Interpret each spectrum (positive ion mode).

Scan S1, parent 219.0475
141.000 100 C6H5O2S+ (*S(=O)(=O)c1ccccc1)
219.047 64 C12H11O2S+ precursor
53.039 60 C4H5+
95.049 24 C6H7O+
172.953 14
190.963 7
121.101 6
110.976 5
Interpretation: [M+H]+ of C12H10O2S: Diphenylsulfone, O=S(=O)(c1ccccc1)c1ccccc1. Likely class: Benzene and substituted derivatives. tR 4.8 min.
Structure candidates for C12H10O2S [M+H]+, most likely first: 0.97 Diphenylsulfone, O=S(=O)(c1ccccc1)c1ccccc1; 0.03 something else

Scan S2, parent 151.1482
95.085 100 C7H11+ (loss of C4H8)
81.070 51 C6H9+ (loss of C5H10)
109.101 45 C8H13+ (loss of C3H6)
67.054 21 C5H7+ (loss of C6H12)
151.148 18 C11H19+ precursor
128.019 2
Interpretation: Ion formula C11H19+; adduct and structure open. tR 4.7 min.

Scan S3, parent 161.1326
161.132 100 C12H17+ precursor
119.085 48 C9H11+ (loss of C3H6)
105.070 47 C8H9+ (loss of C4H8)
133.101 36 C10H13+ (loss of C2H4)
91.054 28 C7H7+ (loss of C5H10)
93.070 20 C7H9+ (loss of C5H8)
138.034 19
81.070 8 C6H9+ (loss of C6H8)
67.054 8 C5H7+ (loss of C7H10)
119.957 8
84.960 7
79.054 6 C6H7+ (loss of C6H10)
61.989 3
Interpretation: Ion formula C12H17+; adduct and structure open. tR 4.7 min.

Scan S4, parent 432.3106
414.300 100 C26H40NO3+ (loss of H2O)
339.268 49 C24H35O+ (loss of C2H7NO3)
76.039 44 C2H6NO2+
158.081 32 C7H12NO3+
175.148 30 C13H19+
321.258 26 C24H33+
149.133 26 C11H17+
107.085 24 C8H11+
161.132 23 C12H17+
135.117 15 C10H15+
201.164 14 C15H21+
215.179 11 C16H23+
95.085 11 C7H11+
121.101 11 C9H13+
81.070 9 C6H9+
177.128 9 C12H17O+
239.178 8
163.148 8 C12H19+
119.085 7 C9H11+
93.070 7 C7H9+
202.841 6
199.148 6 C15H19+
165.179 6
152.042 6
109.101 5 C8H13+
Interpretation: Ion formula C26H42NO4+; adduct and structure open. Likely class: Steroids and steroid derivatives. tR 5.0 min.

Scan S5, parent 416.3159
76.039 100 C2H6NO2+
323.273 44 C24H35+ (loss of C2H7NO3)
416.316 38 C26H42NO3+ precursor
85.065 20 C5H9O+
341.284 19 C24H37O+ (loss of C2H5NO2)
135.117 17 C10H15+
81.070 15 C6H9+
213.163 15 C16H21+
107.085 14 C8H11+
149.132 14 C11H17+
95.086 13 C7H11+
109.101 13 C8H13+
161.132 12 C12H17+
227.179 11 C17H23+
147.117 11 C11H15+
159.117 11 C12H15+
121.101 10 C9H13+
215.179 10 C16H23+
133.101 9 C10H13+
187.148 9 C14H19+
93.070 9 C7H9+
229.195 9
175.148 9
105.070 8 C8H9+
119.085 7 C9H11+
203.178 6
201.164 4
241.195 4 C18H25+
Interpretation: Putatively Glycolithocholic acid (C26H43NO4, [M+H-H2O]+): CC(CCC(=O)NCC(=O)O)C1CCC2C3CCC4CC(O)CCC4(C)C3CCC12C. Belongs to Lipids and lipid-like molecules > Steroids and steroid derivatives. tR 4.9 min.

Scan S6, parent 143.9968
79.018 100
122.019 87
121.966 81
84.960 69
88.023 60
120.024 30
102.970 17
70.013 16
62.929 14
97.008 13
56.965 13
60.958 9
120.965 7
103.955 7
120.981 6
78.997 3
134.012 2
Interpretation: No annotation. tR 4.8 min.

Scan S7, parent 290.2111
244.206 100 C17H26N+ (loss of CH2O2)
290.211 91 C18H28NO2+ precursor
120.081 55 C8H10N+
105.070 14 C8H9+
69.070 8 C5H9+
83.086 8 C6H11+
134.096 8 C9H12N+
202.927 7
213.851 7
83.036 5
63.966 5
74.070 5
Interpretation: C18H28NO2+; most likely C18H27NO2 as [M+H]+. No structure assigned. Likely class: Carboxylic acids and derivatives. tR 4.9 min.
Structure candidates for C18H27NO2 [M+H]+, most likely first: 0.21 CC(C)=CCCC(C)CNC(Cc1ccccc1)C(=O)O; 0.10 CCCCC=CCCCNC(Cc1ccccc1)C(=O)O (in silico); 0.69 something else

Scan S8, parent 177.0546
149.023 100 C8H5O3+ (loss of C2H4)
119.049 12 C8H7O+ (loss of C2H2O2)
102.055 7
107.085 5
121.029 5 C7H5O2+ (loss of C3H4O)
121.101 4
150.027 3
135.116 3
91.054 3
56.026 2
Interpretation: Ion formula C10H9O3+; adduct and structure open. tR 5.0 min.

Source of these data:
Sample origin: Homo sapiens
Instrument: Q Exactive
Study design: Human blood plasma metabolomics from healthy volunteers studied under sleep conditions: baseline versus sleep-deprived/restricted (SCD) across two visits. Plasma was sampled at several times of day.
Sample: sampling clock time: 5:20; extract: methanol-water (4:1); time: Visit1; method: C18 positive mode Q Exactive; material: blood plasma; clinical group: sleep deprivation
Title: ONR Primary - Human-Plasma
